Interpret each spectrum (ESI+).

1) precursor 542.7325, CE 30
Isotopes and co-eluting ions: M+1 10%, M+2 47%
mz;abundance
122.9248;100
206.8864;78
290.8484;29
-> Unassigned. Retention 7.1 min.

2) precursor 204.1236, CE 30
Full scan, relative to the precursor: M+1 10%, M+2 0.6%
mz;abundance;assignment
60.0811;22;C3H10N+ (C6H8O4 lost)
85.0286;100;C4H5O2+ (C5H13NO2 lost)
144.1023;4;
145.0499;21;C6H9O4+ (C3H9N lost)
204.1236;64;C9H18NO4+ (precursor)
-> Ion formula C9H18NO4+; adduct and structure open. Retention 7.3 min.

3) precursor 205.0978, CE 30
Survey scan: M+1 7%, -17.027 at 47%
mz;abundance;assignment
118.0654;3;C8H8N+ (C3H5NO2 lost)
132.0812;3;C9H10N+ (C2H3NO2 lost)
144.0812;9;C10H10N+ (CH3NO2 lost)
146.0604;50;C9H8NO+ (C2H5NO lost)
159.0921;7;C10H11N2+ (CH2O2 lost)
170.0607;3;C11H8NO+ (H2O + NH3 lost)
188.0711;100;C11H10NO2+ (NH3 lost)
-> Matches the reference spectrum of Tryptophan. Formula C11H12N2O2, ion [M+H]+, structure NC(Cc1c[nH]c2ccccc12)C(=O)O. Ambiguous: O=C(O)CNCc1c[nH]c2ccccc12 fits too. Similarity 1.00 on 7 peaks. Retention 6.9 min.

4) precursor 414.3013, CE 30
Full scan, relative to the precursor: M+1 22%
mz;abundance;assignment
76.0395;38;C2H6NO2+
107.0858;12;C8H11+
135.1171;11;C10H15+
158.0816;16;C7H12NO3+
161.1329;12;C12H17+
201.1643;16;C15H21+
215.1800;17;C16H23+ (C10H17NO3 lost)
321.2581;28;C24H33+ (C2H7NO3 lost)
339.2687;42;C24H35O+ (C2H5NO2 lost)
414.3008;100;C26H40NO3+ (precursor)
-> Ion formula C26H40NO3+; adduct and structure open. Likely class: Steroids and steroid derivatives. Possibly formed in the source. Retention 6.4 min.

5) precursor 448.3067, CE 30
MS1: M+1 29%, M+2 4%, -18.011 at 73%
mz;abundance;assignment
76.0394;23;C2H6NO2+
158.0815;15;C7H12NO3+
199.1485;10;C15H19+
209.1330;20;C16H17+
213.1641;15;C16H21+
227.1435;18;C16H19O+
319.2426;32;C24H31+ (C2H11NO5 lost)
337.2531;62;C24H33O+ (C2H9NO4 lost)
412.2853;100;C26H38NO3+ (2 H2O lost)
430.2960;16;C26H40NO4+ (H2O lost)
-> Ion formula C26H42NO5+; adduct and structure open. Retention 6.3 min.

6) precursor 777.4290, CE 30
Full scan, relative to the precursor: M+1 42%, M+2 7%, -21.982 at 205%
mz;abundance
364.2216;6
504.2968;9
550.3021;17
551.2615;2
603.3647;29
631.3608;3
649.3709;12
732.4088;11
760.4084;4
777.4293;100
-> Unassigned. Retention 6.7 min.

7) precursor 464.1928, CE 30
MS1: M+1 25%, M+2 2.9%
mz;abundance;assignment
84.0810;3;
86.0966;2;
112.0759;4;
137.0601;12;C8H9O2+
152.1074;3;
203.0707;85;C12H11O3+
288.1601;100;C17H22NO3+ (C6H8O6 lost)
361.2223;2;
464.1904;23;C23H30NO9+ (precursor)
-> Ion formula C23H30NO9+; adduct and structure open. Retention 6.7 min.

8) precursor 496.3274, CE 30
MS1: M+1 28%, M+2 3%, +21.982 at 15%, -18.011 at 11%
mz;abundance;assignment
60.0447;10;
106.0501;49;C3H8NO3+
184.0734;19;
188.0915;9;C8H14NO4+ (piece *C(C)CCC(=O)NC(CO)C(=O)O)
209.1332;15;C16H17+
227.1443;14;C16H19O+
319.2428;26;C24H31+ (C3H15NO7 lost)
337.2532;61;C24H33O+ (C3H13NO6 lost)
442.2960;100;C27H40NO4+ (3 H2O lost)
460.3074;27;C27H42NO5+ (2 H2O lost)
-> C27H45NO7, seen as [M+H]+. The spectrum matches Ser-CA, CC(CCC(=O)NC(CO)C(=O)O)C1CCC2C3C(O)CC4CC(O)CCC4(C)C3CC(O)C12C (MSI level 2). Retention 6.8 min.

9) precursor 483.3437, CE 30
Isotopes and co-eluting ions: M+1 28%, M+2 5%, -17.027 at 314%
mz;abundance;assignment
76.0394;12;C2H6NO2+
209.1330;9;C16H17+
213.1647;6;C16H21+
227.1436;9;C16H19O+
319.2438;17;
337.2535;41;C24H33O+ (C2H14N2O5 lost)
412.2857;100;C26H38NO3+ (H9NO3 lost)
430.2962;47;
448.3059;14;
466.3177;9;
-> Tentative: glycocholic acid (C26H43NO6, [M+NH4]+), CC(CCC(=O)NCC(=O)O)C1CCC2C3C(O)CC4CC(O)CCC4(C)C3CC(O)C12C, or a close isomer. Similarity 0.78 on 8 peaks. Retention 6.3 min.

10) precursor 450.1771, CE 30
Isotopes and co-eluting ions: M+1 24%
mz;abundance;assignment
86.0966;9;C5H12N+
112.0758;4;C6H10NO+
123.0444;4;
152.1075;4;C9H14NO+
161.0601;2;
189.0552;43;C11H9O3+
274.1445;100;C16H20NO3+ (C6H8O6 lost)
414.3008;3;
450.1771;49;C22H28NO9+ (precursor)
-> Ion formula C22H28NO9+; adduct and structure open. Retention 6.9 min.

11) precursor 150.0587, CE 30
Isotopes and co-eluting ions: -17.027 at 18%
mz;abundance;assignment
56.0499;74;C3H6N+ (C2H6O2S lost)
61.0109;21;C2H5S+ (C3H7NO2 lost)
74.0601;7;C3H8NO+ (C2H4OS lost)
87.0266;6;C4H7S+ (CH5NO2 lost)
88.0760;3;
102.0552;25;C4H8NO2+ (CH4S lost)
104.0531;100;C4H10NS+ (CH2O2 lost)
133.0321;63;C5H9O2S+ (NH3 lost)
150.0587;15;C5H12NO2S+ (precursor)
-> Methionine, C5H11NO2S, [M+H]+, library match (level 2). SMILES CSCCC(N)C(=O)O. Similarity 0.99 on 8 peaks. Retention 7.5 min.

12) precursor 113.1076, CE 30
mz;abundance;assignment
56.0498;3;
58.0655;5;C3H8N+ (C3H5N lost)
70.0654;100;C4H8N+ (C2H5N lost)
72.0811;4;
96.0809;82;C6H10N+ (NH3 lost)
113.1076;49;C6H13N2+ (precursor)
-> Ion C6H13N2+, likely [M+H]+ of C6H12N2; structure open. Retention 6.6 min.

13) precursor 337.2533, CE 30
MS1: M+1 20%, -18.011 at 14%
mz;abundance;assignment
85.0649;5;C5H9O+
183.1172;5;C14H15+ (C10H18O lost)
209.1329;64;C16H17+ (C8H16O lost)
211.1485;5;C16H19+ (C8H14O lost)
223.1487;5;C17H19+ (C7H14O lost)
227.1435;36;C16H19O+ (C8H14 lost)
237.1643;5;C18H21+ (C6H12O lost)
293.2270;6;C22H29+ (C2H4O lost)
319.2428;43;C24H31+ (H2O lost)
337.2532;100;C24H33O+ (precursor)
-> Tentative composition C24H33O+. Possibly formed in the source. Retention 6.3 min.

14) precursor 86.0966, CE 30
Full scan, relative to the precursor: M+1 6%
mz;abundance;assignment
53.0026;3;
56.0498;5;C3H6N+ (C2H6 lost)
57.0578;26;
58.0654;5;C3H8N+ (C2H4 lost)
69.0701;100;C5H9+ (NH3 lost)
86.0966;96;C5H12N+ (precursor)
-> Ion formula C5H12N+; adduct and structure open. Retention 7.3 min.

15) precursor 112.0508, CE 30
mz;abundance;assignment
69.0449;5;C3H5N2+ (HNCO lost)
70.0653;2;
71.0687;2;
94.0400;2;C4H4N3+ (H2O lost)
95.0243;12;C4H3N2O+ (NH3 lost)
112.0508;100;C4H6N3O+ (precursor)
-> Ion formula C4H6N3O+; adduct and structure open. Retention 7.0 min.

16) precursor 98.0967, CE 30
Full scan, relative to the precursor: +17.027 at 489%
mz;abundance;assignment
55.0546;24;C4H7+ (C2H5N lost)
56.0498;26;C3H6N+ (C3H6 lost)
79.0546;9;
81.0700;8;C6H9+ (NH3 lost)
82.9948;6;
86.9593;6;
93.0662;6;
98.0967;100;C6H12N+ (precursor)
-> Ion formula C6H12N+; adduct and structure open. Retention 7.7 min.

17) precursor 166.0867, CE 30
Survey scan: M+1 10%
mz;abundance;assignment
120.0811;100;C8H10N+ (CH2O2 lost)
131.0497;3;C9H7O+ (H2O + NH3 lost)
166.0868;5;C9H12NO2+ (precursor)
-> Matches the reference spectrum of Phenylalanine. Formula C9H11NO2, ion [M+H]+, structure NC(Cc1ccccc1)C(=O)O. Retention 7.0 min.

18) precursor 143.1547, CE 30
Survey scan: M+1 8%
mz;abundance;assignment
72.0812;24;C4H10N+ (C4H9N lost)
86.0960;11;C5H12N+ (C3H7N lost)
95.0495;17;
100.1124;100;C6H14N+ (C2H5N lost)
102.0375;10;
114.0083;11;
130.9326;10;
-> Ion formula C8H19N2+; adduct and structure open. Retention 7.4 min.

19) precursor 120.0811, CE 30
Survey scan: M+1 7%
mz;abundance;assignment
79.0544;1;
91.0545;2;C7H7+ (CH3N lost)
93.0701;8;C7H9+ (HCN lost)
95.0495;1;
103.0545;25;C8H7+ (NH3 lost)
118.0654;1;
120.0811;100;C8H10N+ (precursor)
-> Ion formula C8H10N+; adduct and structure open. Possibly formed in the source. Retention 7.0 min.

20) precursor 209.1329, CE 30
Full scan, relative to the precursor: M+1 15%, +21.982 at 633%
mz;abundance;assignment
165.0703;1;C13H9+ (C3H8 lost)
167.0861;2;C13H11+ (C3H6 lost)
179.0860;3;C14H11+ (C2H6 lost)
180.0935;1;C14H12+•
181.1011;2;C14H13+ (C2H4 lost)
194.1095;8;C15H14+•
209.1330;100;C16H17+ (precursor)
-> Ion formula C16H17+; adduct and structure open. Possibly formed in the source. Retention 6.3 min.

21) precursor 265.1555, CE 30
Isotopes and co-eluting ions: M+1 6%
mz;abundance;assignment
55.0546;5;C4H7+
72.0810;100;C4H10N+ (C10H11NO3 lost)
120.0810;8;C8H10N+ (C6H11NO3 lost)
166.0867;16;C9H12NO2+ (C5H9NO lost)
265.1557;6;C14H21N2O3+ (precursor)
-> Ion formula C14H21N2O3+; adduct and structure open. Retention 6.8 min.

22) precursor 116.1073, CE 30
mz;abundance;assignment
70.0654;100;C4H8N+ (C2H6O lost)
72.0810;59;C4H10N+ (C2H4O lost)
73.0842;3;
74.0967;3;
116.1073;4;C6H14NO+ (precursor)
-> Ion formula C6H14NO+; adduct and structure open. Retention 7.8 min.

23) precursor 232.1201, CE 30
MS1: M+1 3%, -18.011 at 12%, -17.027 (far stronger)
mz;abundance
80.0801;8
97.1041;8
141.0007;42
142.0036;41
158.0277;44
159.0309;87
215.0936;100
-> Unknown. Retention 6.1 min.

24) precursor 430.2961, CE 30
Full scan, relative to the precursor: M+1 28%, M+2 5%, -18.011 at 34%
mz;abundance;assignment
76.0395;28;C2H6NO2+
158.0816;19;C7H12NO3+
199.1486;14;C15H19+
209.1331;23;C16H17+
213.1642;17;C16H21+
227.1434;21;C16H19O+
319.2429;35;C24H31+ (C2H9NO4 lost)
337.2533;67;C24H33O+ (C2H7NO3 lost)
412.2854;100;C26H38NO3+ (H2O lost)
430.2963;16;C26H40NO4+ (precursor)
-> Ion formula C26H40NO4+; adduct and structure open. Retention 6.3 min.

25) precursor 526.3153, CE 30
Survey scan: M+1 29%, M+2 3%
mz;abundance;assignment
57.0703;12;
71.0857;10;
85.1014;7;
88.0395;46;
98.9844;8;H4O4P+
106.0501;25;C3H8NO3+
155.0107;24;C3H8O5P+
341.3058;100;C21H41O3+ (C3H8NO6P lost)
354.3011;10;C21H40NO3+ (C3H9O6P lost)
421.2721;16;C21H42O6P+ (C3H7NO3 lost)
-> Level 3: C24H48NO9P | [M+H]+ | LPS 18:0 or isomer. Retention 6.5 min.

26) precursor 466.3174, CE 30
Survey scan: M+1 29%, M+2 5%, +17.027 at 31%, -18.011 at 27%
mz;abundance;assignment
76.0395;15;C2H6NO2+
158.0815;12;C7H12NO3+ (piece *C(C)CCC(=O)NCC(=O)O)
209.1332;15;C16H17+
213.1642;9;C16H21+
227.1435;13;C16H19O+
227.1804;7;C17H23+
319.2430;27;C24H31+ (C2H13NO6 lost)
337.2533;52;C24H33O+ (C2H11NO5 lost)
412.2856;100;C26H38NO3+ (3 H2O lost)
430.2961;17;C26H40NO4+ (2 H2O lost)
-> Putatively glycocholic acid (C26H43NO6, [M+H]+): CC(CCC(=O)NCC(=O)O)C1CCC2C3C(O)CC4CC(O)CCC4(C)C3CC(O)C12C. Retention 6.3 min.

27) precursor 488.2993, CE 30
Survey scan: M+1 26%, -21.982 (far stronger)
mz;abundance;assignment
122.0694;1;
413.2666;8;C24H38NaO4+ (C2H5NO2 lost)
470.2885;8;C26H41NNaO5+ (H2O lost)
488.2993;100;C26H43NNaO6+ (precursor)
-> [M+Na]+ of C26H43NO6: glycocholic acid, CC(CCC(=O)NCC(=O)O)C1CCC2C3C(O)CC4CC(O)CCC4(C)C3CC(O)C12C, or an isomer much like it. Likely class: Steroids and steroid derivatives. Retention 6.3 min.
Chance of each structure for C26H43NO6 [M+Na]+: glycocholic acid, CC(CCC(=O)NCC(=O)O)C1CCC2C3C(O)CC4CC(O)CCC4(C)C3CC(O)C12C, p=36%; glycohyocholic acid, CC(CCC(=O)NCC(=O)O)C1CCC2C3C(O)C(O)C4CC(O)CCC4(C)C3CCC12C, p=8%; CC(CCC(=O)NCC(=O)O)C1CCC2C3CC(O)C4CC(O)CCC4(C)C3CC(O)C12C, p=7%; CC(CCC(=O)NCC(=O)O)C1CCC2C3(O)CCC4CC(O)CCC4(C)C3CC(O)C12C, p=5%; none of these, p=44%

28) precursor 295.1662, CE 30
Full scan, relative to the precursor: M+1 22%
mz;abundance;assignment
86.0967;3;
119.0493;4;
121.0650;3;
132.1025;3;
136.0760;100;C8H10NO+ (C7H13NO3 lost)
278.1399;2;
295.1661;8;C15H23N2O4+ (precursor)
-> [M+H]+ of C15H22N2O4: H-Tyr-Leu-OH, CC(C)CC(NC(=O)C(N)Cc1ccc(O)cc1)C(=O)O, or an isomer much like it. Likely class: Carboxylic acids and derivatives. Retention 6.9 min.
Chance of each structure for C15H22N2O4 [M+H]+: H-Tyr-Leu-OH, CC(C)CC(NC(=O)C(N)Cc1ccc(O)cc1)C(=O)O, p=40%; H-Tyr-Ile-OH, CCC(C)C(NC(=O)C(N)Cc1ccc(O)cc1)C(=O)O, p=9%; none of these, p=51%

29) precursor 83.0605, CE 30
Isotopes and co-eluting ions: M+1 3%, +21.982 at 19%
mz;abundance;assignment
55.0547;1;
56.0499;2;C3H6N+ (HCN lost)
83.0605;100;C4H7N2+ (precursor)
-> Ion C4H7N2+, likely [M+H]+ of C4H6N2; structure open. Retention 6.8 min.
Chance of each structure for C4H6N2 [M+H]+: Fomepizole, Cc1cn[nH]c1, p=35%; 4-methylimidazole, Cc1cnc[nH]1, p=5%; N-methylpyrazole, Cn1cccn1, p=4%; 5-methyl-1H-pyrazole, Cc1ccn[nH]1, p=3%; 1-Methylimidazole, Cn1ccnc1, p=3%; none of these, p=50%

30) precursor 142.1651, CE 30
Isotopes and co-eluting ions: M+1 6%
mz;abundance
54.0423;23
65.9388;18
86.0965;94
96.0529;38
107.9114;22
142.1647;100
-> Unassigned. Retention 7.1 min.

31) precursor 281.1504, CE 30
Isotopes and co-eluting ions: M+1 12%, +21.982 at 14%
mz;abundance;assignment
72.0809;3;C4H10N+ valine immonium
118.0866;2;C5H12NO2+ (piece *NC(C(=O)O)C(C)C)
119.0497;3;C8H7O+ (C6H14N2O3 lost)
121.0650;2;C8H9O+ (C6H12N2O3 lost)
136.0761;100;C8H10NO+ tyrosine immonium
235.1450;3;C13H19N2O2+ (CH2O2 lost)
281.1504;9;C14H21N2O4+ (precursor)
-> [M+H]+, C14H20N2O4, CC(C)C(NC(=O)C(N)Cc1ccc(O)cc1)C(=O)O, Tyrosyl-Valine [level 2]. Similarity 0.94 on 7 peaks. Retention 7.4 min.

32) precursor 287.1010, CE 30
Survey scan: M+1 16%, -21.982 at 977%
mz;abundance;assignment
123.0529;10;C4H8N2NaO+ (C9H8O3 lost)
135.1639;1;
151.0482;3;C5H8N2NaO2+ (C8H8O2 lost)
152.0327;4;C5H7NNaO3+ (C8H9NO lost)
169.0583;2;C5H10N2NaO3+ (C8H6O lost)
196.7661;4;
263.9059;1;
270.0744;15;C13H13NNaO4+ (NH3 lost)
287.1011;100;C13H16N2NaO4+ (precursor)
-> [M+Na]+ of Phenylacetylglutamine (C13H16N2O4); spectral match. NC(=O)CCC(NC(=O)Cc1ccccc1)C(=O)O. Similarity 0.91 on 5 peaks. Retention 6.1 min.

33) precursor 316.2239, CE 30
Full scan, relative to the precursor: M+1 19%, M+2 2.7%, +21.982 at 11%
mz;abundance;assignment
86.0966;100;C5H12N+
157.1341;4;
199.1810;35;C11H23N2O+ (C4H7NO3 lost)
203.1395;15;C9H19N2O3+ (C6H11NO lost)
227.1762;18;C12H23N2O2+ (C3H7NO2 lost)
-> Ion C15H30N3O4+, likely [M+H]+ of C15H29N3O4; structure open. Retention 6.7 min.
Chance of each structure for C15H29N3O4 [M+H]+: Ile-Ile-Ala, CCC(C)C(N)C(=O)NC(C(=O)NC(C)C(=O)O)C(C)CC, p=9%; Leu-Leu-Ala, CC(C)CC(N)C(=O)NC(CC(C)C)C(=O)NC(C)C(=O)O, p=6%; Ile-Leu-Ala, CCC(C)C(N)C(=O)NC(CC(C)C)C(=O)NC(C)C(=O)O, p=6%; Leu-Ile-Ala, CCC(C)C(NC(=O)C(N)CC(C)C)C(=O)NC(C)C(=O)O, p=5%; none of these, p=74%

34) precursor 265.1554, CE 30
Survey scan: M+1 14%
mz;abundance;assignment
59.0608;5;C2H7N2+
72.0810;4;C4H10N+ (C10H11NO3 lost)
118.0865;3;
120.0811;100;C8H10N+ (C6H11NO3 lost)
165.1138;2;
206.1407;5;
207.1248;5;
219.1497;3;
265.1552;9;C14H21N2O3+ (precursor)
-> Ion formula C14H21N2O3+; adduct and structure open. Likely class: Carboxylic acids and derivatives. Retention 6.2 min.

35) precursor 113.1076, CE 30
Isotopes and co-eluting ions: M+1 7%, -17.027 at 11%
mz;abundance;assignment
56.0499;5;C3H6N+ (C3H7N lost)
58.0654;9;C3H8N+ (C3H5N lost)
70.0653;100;C4H8N+ (C2H5N lost)
72.0808;2;
79.0544;4;
81.0575;5;
96.0810;85;C6H10N+ (NH3 lost)
113.1076;63;C6H13N2+ (precursor)
-> Ion formula C6H13N2+; adduct and structure open. Retention 7.2 min.

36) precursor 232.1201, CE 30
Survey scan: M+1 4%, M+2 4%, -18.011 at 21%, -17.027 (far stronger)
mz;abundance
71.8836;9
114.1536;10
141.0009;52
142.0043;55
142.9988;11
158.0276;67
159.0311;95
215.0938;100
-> No confident match or formula. Retention 6.4 min.

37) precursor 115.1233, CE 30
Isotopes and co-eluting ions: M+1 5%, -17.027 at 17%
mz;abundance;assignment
55.0546;17;C4H7+ (C2H8N2 lost)
58.0655;4;C3H8N+ (C3H7N lost)
72.0810;100;C4H10N+ (C2H5N lost)
98.0968;11;C6H12N+ (NH3 lost)
115.1235;5;C6H15N2+ (precursor)
-> Ion C6H15N2+, likely [M+H]+ of C6H14N2; structure open. Retention 7.6 min.
Chance of each structure for C6H14N2 [M+H]+: 2,4,5-trimethylimidazolidine, CC1NC(C)C(C)N1, p=4%; 2-methyl-1,3-diazepane, CC1NCCCCN1, p=4%; N'-ethenylbutane-1,4-diamine, C=CNCCCCN, p=4%; 2-(aziridin-1-yl)-2-methylpropan-1-amine, CC(C)(CN)N1CC1, p=3%; none of these, p=85%

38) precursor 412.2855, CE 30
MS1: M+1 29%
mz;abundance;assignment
76.0394;30;C2H6NO2+
158.0815;19;C7H12NO3+
199.1486;11;C15H19+
209.1330;19;C16H17+
213.1642;17;C16H21+ (C10H17NO3 lost)
227.1436;17;C16H19O+ (C10H19NO2 lost)
227.1800;12;C17H23+ (C9H15NO3 lost)
319.2427;36;C24H31+ (C2H7NO3 lost)
337.2532;69;C24H33O+ (C2H5NO2 lost)
412.2853;100;C26H38NO3+ (precursor)
-> Ion formula C26H38NO3+; adduct and structure open. Possibly formed in the source. Retention 6.3 min.

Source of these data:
Source: Homo sapiens
MS platform: Thermo Q Exactive Plus Orbitrap
Sample: method: HILIC, positive mode; material: jejunum lumen supernatant; time: time point 3; factor: Time point 3
Data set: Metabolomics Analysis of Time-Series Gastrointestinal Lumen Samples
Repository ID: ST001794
